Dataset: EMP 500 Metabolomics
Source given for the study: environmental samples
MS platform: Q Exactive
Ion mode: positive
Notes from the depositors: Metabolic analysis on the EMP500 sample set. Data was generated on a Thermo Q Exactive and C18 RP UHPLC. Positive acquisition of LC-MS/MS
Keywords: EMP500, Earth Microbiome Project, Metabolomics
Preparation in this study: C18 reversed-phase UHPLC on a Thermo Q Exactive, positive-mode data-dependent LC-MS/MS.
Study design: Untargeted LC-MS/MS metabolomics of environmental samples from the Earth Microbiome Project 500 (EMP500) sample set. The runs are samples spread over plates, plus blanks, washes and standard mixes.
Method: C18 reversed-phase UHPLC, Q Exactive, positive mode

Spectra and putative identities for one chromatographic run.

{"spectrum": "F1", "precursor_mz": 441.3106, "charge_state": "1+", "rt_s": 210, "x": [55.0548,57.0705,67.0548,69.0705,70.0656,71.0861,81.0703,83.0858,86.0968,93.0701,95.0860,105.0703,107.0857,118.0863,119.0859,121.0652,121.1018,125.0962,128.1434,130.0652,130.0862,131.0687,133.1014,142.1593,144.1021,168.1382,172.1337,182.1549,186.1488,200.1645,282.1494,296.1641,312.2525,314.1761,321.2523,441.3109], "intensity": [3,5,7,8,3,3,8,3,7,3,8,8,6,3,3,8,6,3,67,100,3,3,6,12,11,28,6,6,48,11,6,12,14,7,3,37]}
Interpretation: Ion formula C27H41N2O3+; adduct and structure open.
Peak assignments: 57.0705: C4H9+ | 67.0548: C5H7+ | 69.0705: C5H9+ | 81.0703: C6H9+ | 86.0968: C5H12N+ | 95.0860: C7H11+ | 105.0703: C8H9+ | 107.0857: C8H11+ | 121.0652: C8H9O+ | 121.1018: C9H13+ | 128.1434: C8H18N+ | 130.0652: C9H8N+ | 133.1014: C10H13+ | 142.1593: C9H20N+ | 144.1021: C7H14NO2+ | 168.1382: C10H18NO+ | 172.1337: C9H18NO2+ | 182.1549: C11H20NO+ | 186.1488: C10H20NO2+ | 200.1645: C11H22NO2+ | 282.1494: C18H20NO2+ | 296.1641: C19H22NO2+ | 312.2525: C18H34NO3+ | 314.1761: C19H24NO3+ | 441.3109: C27H41N2O3+ precursor

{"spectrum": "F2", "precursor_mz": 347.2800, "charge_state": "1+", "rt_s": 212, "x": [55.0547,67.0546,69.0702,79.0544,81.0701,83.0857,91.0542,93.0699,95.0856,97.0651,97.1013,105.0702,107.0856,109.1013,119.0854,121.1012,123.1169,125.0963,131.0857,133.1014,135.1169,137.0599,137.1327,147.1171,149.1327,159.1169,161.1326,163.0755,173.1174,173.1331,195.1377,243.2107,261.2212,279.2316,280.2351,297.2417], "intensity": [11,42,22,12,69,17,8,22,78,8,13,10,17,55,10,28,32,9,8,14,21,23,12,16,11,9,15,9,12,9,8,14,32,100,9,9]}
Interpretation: C19H39O5+; most likely C19H38O5 as [M+H]+. No structure assigned. Class: Fatty Acyls.
Peak assignments: 55.0547: C4H7+ | 67.0546: C5H7+ | 69.0702: C5H9+ | 79.0544: C6H7+ | 81.0701: C6H9+ | 83.0857: C6H11+ | 91.0542: C7H7+ | 93.0699: C7H9+ | 95.0856: C7H11+ | 97.0651: C6H9O+ | 97.1013: C7H13+ | 105.0702: C8H9+ | 107.0856: C8H11+ | 109.1013: C8H13+ | 119.0854: C9H11+ | 121.1012: C9H13+ | 123.1169: C9H15+ | 125.0963: C8H13O+ | 131.0857: C10H11+ | 133.1014: C10H13+ | 135.1169: C10H15+ | 137.0599: C8H9O2+ | 137.1327: C10H17+ | 147.1171: C11H15+ | 149.1327: C11H17+ | 159.1169: C12H15+ | 161.1326: C12H17+ | 173.1174: C9H17O3+ | 173.1331: C13H17+ | 243.2107: C18H27+ | 261.2212: C18H29O+ loss of CH10O4 | 279.2316: C18H31O2+ loss of CH8O3 | 297.2417: C18H33O3+ loss of CH6O2
Ranked candidates for C19H38O5 [M+H]+: 0.04 methyl 9,10,18-trihydroxyoctadecanoate, COC(=O)CCCCCCCC(O)C(O)CCCCCCCCO | 0.04 9,18-dihydroxy-10-methoxyoctadecanoic acid, COC(CCCCCCCCO)C(O)CCCCCCCC(=O)O | 0.04 10,18-dihydroxy-9-methoxyoctadecanoic acid, COC(CCCCCCCC(=O)O)C(O)CCCCCCCCO | 0.88 something else

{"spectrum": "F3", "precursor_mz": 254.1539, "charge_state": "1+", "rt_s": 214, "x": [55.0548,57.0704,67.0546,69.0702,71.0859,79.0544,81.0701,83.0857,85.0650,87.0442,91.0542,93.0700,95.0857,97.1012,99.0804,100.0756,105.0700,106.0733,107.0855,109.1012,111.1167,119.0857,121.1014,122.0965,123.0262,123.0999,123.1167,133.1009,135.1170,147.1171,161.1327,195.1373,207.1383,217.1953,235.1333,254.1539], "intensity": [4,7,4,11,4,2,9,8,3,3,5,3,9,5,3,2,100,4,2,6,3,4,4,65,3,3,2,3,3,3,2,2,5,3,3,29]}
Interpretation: C17H20NO+; most likely C17H19NO as [M+H]+. No structure assigned. Class: Fatty Acyls.
Peak assignments: 55.0548: C4H7+ | 57.0704: C4H9+ | 69.0702: C5H9+ | 71.0859: C5H11+ | 81.0701: C6H9+ | 83.0857: C6H11+ | 91.0542: C7H7+ | 95.0857: C7H11+ | 97.1012: C7H13+ | 105.0700: C8H9+ | 109.1012: C8H13+ | 122.0965: C8H12N+ | 254.1539: C17H20NO+ precursor

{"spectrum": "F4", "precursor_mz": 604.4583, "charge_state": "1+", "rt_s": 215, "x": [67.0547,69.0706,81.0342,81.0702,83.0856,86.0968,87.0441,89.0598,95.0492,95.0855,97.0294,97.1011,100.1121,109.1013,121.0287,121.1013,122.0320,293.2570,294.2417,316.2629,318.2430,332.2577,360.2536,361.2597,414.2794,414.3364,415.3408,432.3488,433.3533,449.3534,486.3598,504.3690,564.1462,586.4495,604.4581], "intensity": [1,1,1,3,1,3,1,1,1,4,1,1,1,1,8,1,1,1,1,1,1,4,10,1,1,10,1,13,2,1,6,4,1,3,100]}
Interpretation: Formula C36H61NO6 ([M+H]+), rings plus double bonds: 7. No structure assigned.
Peak assignments: 67.0547: C5H7+ | 69.0706: C5H9+ | 81.0342: C5H5O+ | 81.0702: C6H9+ | 83.0856: C6H11+ | 86.0968: C5H12N+ | 87.0441: C4H7O2+ | 95.0492: C6H7O+ | 95.0855: C7H11+ | 97.0294: C5H5O2+ | 97.1011: C7H13+ | 100.1121: C6H14N+ | 109.1013: C8H13+ | 121.0287: C7H5O2+ | 121.1013: C9H13+ | 294.2417: C18H32NO2+ | 316.2629: C21H34NO+ | 318.2430: C20H32NO2+ | 332.2577: C21H34NO2+ | 360.2536: C22H34NO3+ | 414.3364: C27H44NO2+ | 432.3488: C27H46NO3+ | 486.3598: C30H48NO4+ | 504.3690: C30H50NO5+ | 586.4495: C36H60NO5+ loss of H2O | 604.4581: C36H62NO6+ precursor

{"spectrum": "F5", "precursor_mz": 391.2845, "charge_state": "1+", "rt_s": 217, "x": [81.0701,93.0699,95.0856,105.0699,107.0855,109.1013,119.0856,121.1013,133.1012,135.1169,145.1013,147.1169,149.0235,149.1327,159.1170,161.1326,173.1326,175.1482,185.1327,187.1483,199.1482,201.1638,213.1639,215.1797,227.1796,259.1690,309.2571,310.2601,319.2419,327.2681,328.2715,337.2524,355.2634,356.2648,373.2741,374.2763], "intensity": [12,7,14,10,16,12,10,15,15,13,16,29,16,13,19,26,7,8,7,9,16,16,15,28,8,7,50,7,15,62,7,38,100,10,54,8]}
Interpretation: [M+H]+ of 12-Ketolithocholic acid (C24H38O4); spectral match. CC(CCC(=O)O)C1CCC2C3CCC4CC(O)CCC4(C)C3CC(=O)C12C. Belongs to Steroids and steroid derivatives.
Peak assignments: 95.0856: C7H11+ | 105.0699: C8H9+ | 107.0855: C8H11+ | 109.1013: C8H13+ | 119.0856: C9H11+ | 121.1013: C9H13+ | 133.1012: C10H13+ | 135.1169: C10H15+ | 145.1013: C11H13+ | 147.1169: C11H15+ | 149.1327: C11H17+ | 159.1170: C12H15+ | 161.1326: C12H17+ | 173.1326: C13H17+ | 175.1482: C13H19+ | 185.1327: C14H17+ | 187.1483: C14H19+ | 199.1482: C15H19+ | 201.1638: C15H21+ | 213.1639: C16H21+ | 215.1797: C16H23+ | 227.1796: C17H23+ | 259.1690: C17H23O2+ | 309.2571: C23H33+ loss of CH6O4 | 319.2419: C24H31+ loss of H8O4 | 327.2681: C23H35O+ loss of CH2O2 + H2O | 337.2524: C24H33O+ loss of 3 H2O | 355.2634: C24H35O2+ loss of 2 H2O | 373.2741: C24H37O3+ loss of H2O

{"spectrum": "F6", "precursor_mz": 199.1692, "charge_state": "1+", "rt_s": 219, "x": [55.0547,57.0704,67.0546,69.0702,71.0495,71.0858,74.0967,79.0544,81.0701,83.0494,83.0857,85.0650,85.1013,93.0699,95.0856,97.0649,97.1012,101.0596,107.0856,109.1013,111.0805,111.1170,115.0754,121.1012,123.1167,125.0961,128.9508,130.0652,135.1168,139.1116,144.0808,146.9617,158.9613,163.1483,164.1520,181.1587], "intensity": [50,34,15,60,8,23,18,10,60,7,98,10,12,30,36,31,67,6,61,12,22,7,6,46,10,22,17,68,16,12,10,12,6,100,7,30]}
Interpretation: Ion formula C12H23O2+; adduct and structure open.
Peak assignments: 55.0547: C4H7+ | 57.0704: C4H9+ | 67.0546: C5H7+ | 69.0702: C5H9+ | 71.0495: C4H7O+ | 71.0858: C5H11+ | 79.0544: C6H7+ | 81.0701: C6H9+ | 83.0494: C5H7O+ | 83.0857: C6H11+ | 85.0650: C5H9O+ | 85.1013: C6H13+ | 93.0699: C7H9+ | 95.0856: C7H11+ | 97.0649: C6H9O+ | 97.1012: C7H13+ | 101.0596: C5H9O2+ loss of C7H14 | 107.0856: C8H11+ loss of C4H12O2 | 109.1013: C8H13+ loss of C4H10O2 | 111.0805: C7H11O+ loss of C5H12O | 111.1170: C8H15+ loss of C4H8O2 | 115.0754: C6H11O2+ loss of C6H12 | 121.1012: C9H13+ loss of C3H10O2 | 123.1167: C9H15+ loss of C3H8O2 | 125.0961: C8H13O+ loss of C4H10O | 135.1168: C10H15+ loss of C2H8O2 | 139.1116: C9H15O+ loss of C3H8O | 163.1483: C12H19+ loss of 2 H2O | 181.1587: C12H21O+ loss of H2O
Ranked candidates: 0.30 5-Dodecanolide, CCCCCCCC1CCCC(=O)O1 as [M+H]+ | 0.03 3-hydroxylauric acid, CCCCCCCCCC(O)CC(=O)O as [M+H-H2O]+ | 0.67 something else

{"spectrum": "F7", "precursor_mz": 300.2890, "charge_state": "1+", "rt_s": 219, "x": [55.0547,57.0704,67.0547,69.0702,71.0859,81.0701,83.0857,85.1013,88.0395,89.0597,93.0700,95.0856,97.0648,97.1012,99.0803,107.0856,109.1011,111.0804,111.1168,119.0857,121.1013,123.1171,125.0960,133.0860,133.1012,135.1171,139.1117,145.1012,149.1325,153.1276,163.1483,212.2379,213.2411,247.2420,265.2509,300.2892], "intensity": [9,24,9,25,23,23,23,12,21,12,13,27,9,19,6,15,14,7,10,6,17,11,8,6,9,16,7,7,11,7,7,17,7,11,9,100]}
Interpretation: Ion formula C18H38NO2+; adduct and structure open.
Peak assignments: 55.0547: C4H7+ | 57.0704: C4H9+ | 67.0547: C5H7+ | 69.0702: C5H9+ | 71.0859: C5H11+ | 81.0701: C6H9+ | 83.0857: C6H11+ | 85.1013: C6H13+ | 88.0395: C3H6NO2+ | 93.0700: C7H9+ | 95.0856: C7H11+ | 97.0648: C6H9O+ | 97.1012: C7H13+ | 99.0803: C6H11O+ | 107.0856: C8H11+ | 109.1011: C8H13+ | 111.0804: C7H11O+ | 111.1168: C8H15+ | 119.0857: C9H11+ | 121.1013: C9H13+ | 123.1171: C9H15+ | 125.0960: C8H13O+ | 133.1012: C10H13+ | 135.1171: C10H15+ | 139.1117: C9H15O+ | 149.1325: C11H17+ | 153.1276: C10H17O+ | 163.1483: C12H19+ | 212.2379: C14H30N+ loss of C4H8O2 | 247.2420: C18H31+ loss of 2 H2O + NH3 | 300.2892: C18H38NO2+ precursor
Ranked candidates for C18H37NO2 [M+H]+: 0.05 6-hydroxyoctadecanamide, CCCCCCCCCCCCC(O)CCCCC(N)=O | 0.04 7-hydroxyoctadecanamide, CCCCCCCCCCCC(O)CCCCCC(N)=O | 0.04 3-hydroxyoctadecanamide, CCCCCCCCCCCCCCCC(O)CC(N)=O (in silico) | 0.03 4-hydroxyoctadecanamide, CCCCCCCCCCCCCCC(O)CCC(N)=O | 0.84 something else

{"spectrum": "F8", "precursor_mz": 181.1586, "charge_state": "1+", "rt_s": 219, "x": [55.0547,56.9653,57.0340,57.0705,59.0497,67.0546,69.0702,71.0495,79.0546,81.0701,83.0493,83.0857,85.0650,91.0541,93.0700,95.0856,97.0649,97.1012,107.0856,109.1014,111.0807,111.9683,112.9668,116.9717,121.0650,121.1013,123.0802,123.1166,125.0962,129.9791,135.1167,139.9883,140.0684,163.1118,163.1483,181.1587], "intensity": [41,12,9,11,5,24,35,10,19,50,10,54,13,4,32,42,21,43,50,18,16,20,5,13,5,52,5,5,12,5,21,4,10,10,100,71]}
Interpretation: Ion formula C12H21O+; adduct and structure open. May be an in-source fragment of F6.
Peak assignments: 55.0547: C4H7+ | 57.0340: C3H5O+ | 57.0705: C4H9+ | 59.0497: C3H7O+ | 67.0546: C5H7+ | 69.0702: C5H9+ | 71.0495: C4H7O+ | 79.0546: C6H7+ | 81.0701: C6H9+ | 83.0493: C5H7O+ loss of C7H14 | 83.0857: C6H11+ loss of C6H10O | 85.0650: C5H9O+ loss of C7H12 | 93.0700: C7H9+ loss of C5H12O | 95.0856: C7H11+ loss of C5H10O | 97.0649: C6H9O+ loss of C6H12 | 97.1012: C7H13+ loss of C5H8O | 107.0856: C8H11+ loss of C4H10O | 109.1014: C8H13+ loss of C4H8O | 111.0807: C7H11O+ loss of C5H10 | 121.1013: C9H13+ loss of C3H8O | 123.0802: C8H11O+ loss of C4H10 | 123.1166: C9H15+ loss of C3H6O | 125.0962: C8H13O+ loss of C4H8 | 135.1167: C10H15+ loss of C2H6O | 163.1483: C12H19+ loss of H2O | 181.1587: C12H21O+ precursor

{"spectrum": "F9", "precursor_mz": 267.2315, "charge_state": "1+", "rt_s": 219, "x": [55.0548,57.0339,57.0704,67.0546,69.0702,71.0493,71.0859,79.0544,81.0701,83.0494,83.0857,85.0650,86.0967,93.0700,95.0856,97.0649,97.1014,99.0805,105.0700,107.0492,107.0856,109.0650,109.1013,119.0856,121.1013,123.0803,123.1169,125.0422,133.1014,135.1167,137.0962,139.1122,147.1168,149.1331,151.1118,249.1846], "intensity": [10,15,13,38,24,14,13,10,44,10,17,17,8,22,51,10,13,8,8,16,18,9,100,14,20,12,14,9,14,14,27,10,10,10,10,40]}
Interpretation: Ion formula C17H31O2+; adduct and structure open.
Peak assignments: 55.0548: C4H7+ | 57.0339: C3H5O+ | 57.0704: C4H9+ | 67.0546: C5H7+ | 69.0702: C5H9+ | 71.0493: C4H7O+ | 71.0859: C5H11+ | 79.0544: C6H7+ | 81.0701: C6H9+ | 83.0494: C5H7O+ | 83.0857: C6H11+ | 85.0650: C5H9O+ | 93.0700: C7H9+ | 95.0856: C7H11+ | 97.0649: C6H9O+ | 97.1014: C7H13+ | 99.0805: C6H11O+ | 105.0700: C8H9+ | 107.0492: C7H7O+ | 107.0856: C8H11+ | 109.0650: C7H9O+ | 109.1013: C8H13+ | 119.0856: C9H11+ | 121.1013: C9H13+ | 123.0803: C8H11O+ | 123.1169: C9H15+ | 133.1014: C10H13+ | 135.1167: C10H15+ | 137.0962: C9H13O+ | 139.1122: C9H15O+ | 149.1331: C11H17+ | 151.1118: C10H15O+

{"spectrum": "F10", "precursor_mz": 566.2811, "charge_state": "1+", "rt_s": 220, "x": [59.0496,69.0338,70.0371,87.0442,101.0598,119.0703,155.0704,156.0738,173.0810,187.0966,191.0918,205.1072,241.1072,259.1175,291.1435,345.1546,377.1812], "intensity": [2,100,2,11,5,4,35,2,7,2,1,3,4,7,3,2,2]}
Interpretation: C25H44NO13+; most likely C25H40O13 as [M+NH4]+. No structure assigned. Class: Carboxylic acids and derivatives.
Peak assignments: 69.0338: C4H5O+ | 87.0442: C4H7O2+ | 101.0598: C5H9O2+ | 119.0703: C5H11O3+ | 155.0704: C8H11O3+ | 173.0810: C8H13O4+ | 259.1175: C12H19O6+
Ranked candidates for C25H40O13 [M+NH4]+: 0.20 COC(=O)CC(C)OC(=O)CC(C)OC(=O)CC(C)OC(=O)CC(C)OC(=O)CC(C)OC(=O)CC(C)O (in silico) | 0.80 something else

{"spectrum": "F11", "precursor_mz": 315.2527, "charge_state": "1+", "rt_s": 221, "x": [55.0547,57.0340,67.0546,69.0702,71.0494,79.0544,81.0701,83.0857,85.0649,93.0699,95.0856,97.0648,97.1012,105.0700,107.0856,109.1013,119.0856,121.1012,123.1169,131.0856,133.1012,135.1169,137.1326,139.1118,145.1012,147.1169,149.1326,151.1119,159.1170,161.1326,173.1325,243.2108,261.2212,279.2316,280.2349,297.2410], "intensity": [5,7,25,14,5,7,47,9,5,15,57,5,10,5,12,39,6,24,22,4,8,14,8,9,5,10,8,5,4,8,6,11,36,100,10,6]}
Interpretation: C18H35O4+; most likely C18H34O4 as [M+H]+. No structure assigned.
Peak assignments: 55.0547: C4H7+ | 57.0340: C3H5O+ | 67.0546: C5H7+ | 69.0702: C5H9+ | 71.0494: C4H7O+ | 79.0544: C6H7+ | 81.0701: C6H9+ | 83.0857: C6H11+ | 85.0649: C5H9O+ | 93.0699: C7H9+ | 95.0856: C7H11+ | 97.0648: C6H9O+ | 97.1012: C7H13+ | 105.0700: C8H9+ | 107.0856: C8H11+ | 109.1013: C8H13+ | 119.0856: C9H11+ | 121.1012: C9H13+ | 123.1169: C9H15+ | 131.0856: C10H11+ | 133.1012: C10H13+ | 135.1169: C10H15+ | 137.1326: C10H17+ | 139.1118: C9H15O+ | 145.1012: C11H13+ | 147.1169: C11H15+ | 149.1326: C11H17+ | 151.1119: C10H15O+ | 159.1170: C12H15+ | 161.1326: C12H17+ | 173.1325: C13H17+ | 243.2108: C18H27+ loss of H8O4 | 261.2212: C18H29O+ loss of 3 H2O | 279.2316: C18H31O2+ loss of 2 H2O
Ranked candidates for C18H34O4 [M+H]+: 0.10 18-hydroxy-(9,10)-epoxy-octadecanoate, O=C(O)CCCCCCCC1OC1CCCCCCCCO | 0.90 something else

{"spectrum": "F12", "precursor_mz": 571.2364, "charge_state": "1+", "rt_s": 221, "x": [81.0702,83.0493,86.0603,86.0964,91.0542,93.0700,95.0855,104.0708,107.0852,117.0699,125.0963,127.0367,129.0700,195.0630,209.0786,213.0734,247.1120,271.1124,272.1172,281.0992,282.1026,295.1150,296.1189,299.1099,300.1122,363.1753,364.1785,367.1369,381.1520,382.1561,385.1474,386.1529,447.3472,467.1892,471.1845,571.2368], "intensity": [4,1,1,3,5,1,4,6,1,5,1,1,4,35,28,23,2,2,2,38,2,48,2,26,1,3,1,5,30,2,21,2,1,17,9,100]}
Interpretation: C25H40NaO13+; most likely C25H40O13 as [M+Na]+. No structure assigned. Class: Carboxylic acids and derivatives.
Peak assignments: 81.0702: C6H9+ | 91.0542: C7H7+ | 95.0855: C7H11+ | 117.0699: C9H9+ | 129.0700: C10H9+ | 195.0630: C8H12NaO4+ | 209.0786: C9H14NaO4+ | 213.0734: C8H14NaO5+ | 271.1124: C20H15O+ | 281.0992: C12H18NaO6+ | 295.1150: C13H20NaO6+ | 299.1099: C12H20NaO7+ | 367.1369: C16H24NaO8+ | 381.1520: C17H26NaO8+ | 385.1474: C16H26NaO9+ | 571.2368: C25H40NaO13+ precursor
Ranked candidates for C25H40O13 [M+Na]+: 0.18 COC(=O)CC(C)OC(=O)CC(C)OC(=O)CC(C)OC(=O)CC(C)OC(=O)CC(C)OC(=O)CC(C)O (in silico) | 0.04 CCC(O)C(=O)OC(CC)C(=O)OC(CC)C(=O)OC(CC)C(=O)OC(CC)C(=O)OC(CC)C(=O)OC | 0.78 something else

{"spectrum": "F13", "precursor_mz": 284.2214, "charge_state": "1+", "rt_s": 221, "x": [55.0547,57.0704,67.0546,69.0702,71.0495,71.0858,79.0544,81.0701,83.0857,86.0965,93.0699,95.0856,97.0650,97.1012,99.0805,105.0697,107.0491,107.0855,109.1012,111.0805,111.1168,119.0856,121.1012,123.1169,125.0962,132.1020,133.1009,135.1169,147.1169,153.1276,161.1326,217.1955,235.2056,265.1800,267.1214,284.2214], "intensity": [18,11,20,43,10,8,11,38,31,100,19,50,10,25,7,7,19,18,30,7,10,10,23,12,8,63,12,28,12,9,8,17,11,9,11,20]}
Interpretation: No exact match. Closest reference: FA 16:1 amide of leucine ([M+H]+ 368.3159), shifted by -84.0939 (-C6H12). (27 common, 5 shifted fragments) That gives C16H29NO3 ([M+H]+). The formula is firmer than the structure.
Peak assignments: 55.0547: C4H7+ | 57.0704: C4H9+ | 67.0546: C5H7+ | 69.0702: C5H9+ | 71.0858: C5H11+ | 79.0544: C6H7+ | 81.0701: C6H9+ | 83.0857: C6H11+ | 86.0965: C5H12N+ | 93.0699: C7H9+ | 95.0856: C7H11+ | 97.0650: C6H9O+ | 97.1012: C7H13+ | 99.0805: C6H11O+ | 105.0697: C8H9+ | 107.0855: C8H11+ | 109.1012: C8H13+ | 119.0856: C9H11+ | 121.1012: C9H13+ | 123.1169: C9H15+ | 125.0962: C8H13O+ | 132.1020: C6H14NO2+ | 133.1009: C10H13+ | 135.1169: C10H15+ | 147.1169: C11H15+ | 284.2214: C16H30NO3+ precursor

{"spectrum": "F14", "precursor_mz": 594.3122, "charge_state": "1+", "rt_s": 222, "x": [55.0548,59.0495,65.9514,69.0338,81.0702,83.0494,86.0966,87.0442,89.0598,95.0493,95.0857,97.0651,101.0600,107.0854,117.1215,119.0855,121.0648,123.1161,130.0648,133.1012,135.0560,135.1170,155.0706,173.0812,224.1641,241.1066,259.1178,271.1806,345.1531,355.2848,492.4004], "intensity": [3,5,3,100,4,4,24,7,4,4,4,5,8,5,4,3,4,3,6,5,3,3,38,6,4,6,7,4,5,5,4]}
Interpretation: Ion formula C27H48NO13+; adduct and structure open. Class: Carboxylic acids and derivatives.
Peak assignments: 59.0495: C3H7O+ | 69.0338: C4H5O+ | 83.0494: C5H7O+ | 87.0442: C4H7O2+ | 95.0493: C6H7O+ | 95.0857: C7H11+ | 97.0651: C6H9O+ | 101.0600: C5H9O2+ | 107.0854: C8H11+ | 121.0648: C8H9O+ | 133.1012: C10H13+ | 155.0706: C8H11O3+ | 173.0812: C8H13O4+ | 241.1066: C12H17O5+ | 259.1178: C12H19O6+ | 345.1531: C16H25O8+ | 355.2848: C21H39O4+

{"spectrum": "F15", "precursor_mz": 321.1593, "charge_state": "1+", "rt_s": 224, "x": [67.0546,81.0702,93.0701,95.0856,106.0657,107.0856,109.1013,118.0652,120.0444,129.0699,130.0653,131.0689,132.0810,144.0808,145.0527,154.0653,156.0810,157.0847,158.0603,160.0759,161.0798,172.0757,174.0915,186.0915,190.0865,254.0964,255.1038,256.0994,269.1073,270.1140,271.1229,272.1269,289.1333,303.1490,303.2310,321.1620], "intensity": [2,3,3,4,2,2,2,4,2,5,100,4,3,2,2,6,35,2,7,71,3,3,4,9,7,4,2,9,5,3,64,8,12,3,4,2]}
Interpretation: C20H21N2O2+; most likely C20H20N2O2 as [M+H]+. No structure assigned.
Peak assignments: 129.0699: C10H9+ | 130.0653: C9H8N+ | 154.0653: C11H8N+ | 156.0810: C11H10N+ | 158.0603: C10H8NO+ | 160.0759: C10H10NO+ | 174.0915: C11H12NO+ | 186.0915: C12H12NO+ | 190.0865: C11H12NO2+ | 269.1073: C19H13N2+ loss of CH8O2 | 271.1229: C19H15N2+ loss of CH6O2 | 289.1333: C19H17N2O+ loss of CH4O | 321.1620: C20H21N2O2+ precursor

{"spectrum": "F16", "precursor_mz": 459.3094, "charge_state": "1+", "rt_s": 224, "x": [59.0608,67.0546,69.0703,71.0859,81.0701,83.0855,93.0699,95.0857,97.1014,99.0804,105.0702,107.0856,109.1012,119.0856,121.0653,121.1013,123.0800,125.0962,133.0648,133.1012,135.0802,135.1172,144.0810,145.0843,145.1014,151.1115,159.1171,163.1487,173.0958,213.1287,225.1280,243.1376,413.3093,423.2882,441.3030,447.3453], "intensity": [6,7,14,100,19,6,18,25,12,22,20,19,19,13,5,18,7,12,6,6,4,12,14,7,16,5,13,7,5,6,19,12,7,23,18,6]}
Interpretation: Ion formula C28H43O5+; adduct and structure open.
Peak assignments: 67.0546: C5H7+ | 69.0703: C5H9+ | 71.0859: C5H11+ | 81.0701: C6H9+ | 83.0855: C6H11+ | 93.0699: C7H9+ | 95.0857: C7H11+ | 97.1014: C7H13+ | 99.0804: C6H11O+ | 105.0702: C8H9+ | 107.0856: C8H11+ | 109.1012: C8H13+ | 119.0856: C9H11+ | 121.0653: C8H9O+ | 121.1013: C9H13+ | 123.0800: C8H11O+ | 125.0962: C8H13O+ | 133.0648: C9H9O+ | 133.1012: C10H13+ | 135.0802: C9H11O+ | 135.1172: C10H15+ | 145.1014: C11H13+ | 151.1115: C10H15O+ | 159.1171: C12H15+ | 163.1487: C12H19+ | 173.0958: C12H13O+ | 213.1287: C15H17O+ | 225.1280: C16H17O+ | 243.1376: C16H19O2+ | 423.2882: C28H39O3+ loss of 2 H2O

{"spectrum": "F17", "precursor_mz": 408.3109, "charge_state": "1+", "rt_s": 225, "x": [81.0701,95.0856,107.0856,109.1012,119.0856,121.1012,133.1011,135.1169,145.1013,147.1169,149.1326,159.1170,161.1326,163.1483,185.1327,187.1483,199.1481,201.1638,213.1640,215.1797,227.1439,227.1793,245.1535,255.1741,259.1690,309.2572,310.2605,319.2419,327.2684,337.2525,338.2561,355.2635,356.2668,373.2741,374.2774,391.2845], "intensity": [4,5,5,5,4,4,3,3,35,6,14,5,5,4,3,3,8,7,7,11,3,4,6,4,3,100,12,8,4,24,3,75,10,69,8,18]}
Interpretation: Formula C24H38O4, ion [M+NH4]+. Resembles 12-Ketolithocholic acid (C1(C(C)CCC(=O)O)CCC2C3CCC4CC(O)CCC4(C)C3CC(=O)C12C) but not peak for peak; possibly an isomer. Class: Lipids and lipid-like molecules / Steroids and steroid derivatives.
Peak assignments: 81.0701: C6H9+ | 95.0856: C7H11+ | 107.0856: C8H11+ | 109.1012: C8H13+ | 119.0856: C9H11+ | 121.1012: C9H13+ | 133.1011: C10H13+ | 135.1169: C10H15+ | 145.1013: C11H13+ | 147.1169: C11H15+ | 149.1326: C11H17+ | 159.1170: C12H15+ | 161.1326: C12H17+ | 163.1483: C12H19+ | 185.1327: C14H17+ | 187.1483: C14H19+ | 199.1481: C15H19+ | 201.1638: C15H21+ | 213.1640: C16H21+ | 215.1797: C16H23+ | 309.2572: C23H33+ loss of CH9NO4 | 337.2525: C24H33O+ loss of H9NO3 | 355.2635: C24H35O2+ loss of 2 H2O + NH3 | 373.2741: C24H37O3+ loss of H2O + NH3 | 391.2845: C24H39O4+ loss of NH3

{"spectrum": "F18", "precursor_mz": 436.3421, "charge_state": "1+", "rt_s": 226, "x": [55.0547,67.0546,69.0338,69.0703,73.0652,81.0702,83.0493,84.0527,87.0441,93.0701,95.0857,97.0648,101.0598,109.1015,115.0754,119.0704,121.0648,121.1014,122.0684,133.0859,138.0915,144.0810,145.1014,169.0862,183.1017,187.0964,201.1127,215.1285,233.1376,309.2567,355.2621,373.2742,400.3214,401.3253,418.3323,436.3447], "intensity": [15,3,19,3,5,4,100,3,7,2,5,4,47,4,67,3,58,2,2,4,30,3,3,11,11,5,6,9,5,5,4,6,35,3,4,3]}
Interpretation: Ion formula probably C26H46NO4+.
Peak assignments: 55.0547: C4H7+ | 69.0338: C4H5O+ | 73.0652: C4H9O+ | 81.0702: C6H9+ | 83.0493: C5H7O+ | 87.0441: C4H7O2+ | 95.0857: C7H11+ | 101.0598: C5H9O2+ | 115.0754: C6H11O2+ | 121.0648: C8H9O+ | 138.0915: C8H12NO+ | 169.0862: C9H13O3+ | 183.1017: C10H15O3+ | 187.0964: C9H15O4+ | 201.1127: C10H17O4+ | 215.1285: C11H19O4+ | 309.2567: C23H33+ | 355.2621: C24H35O2+ loss of C2H11NO2 | 373.2742: C24H37O3+ loss of C2H9NO | 400.3214: C26H42NO2+ loss of 2 H2O | 436.3447: C26H46NO4+ precursor
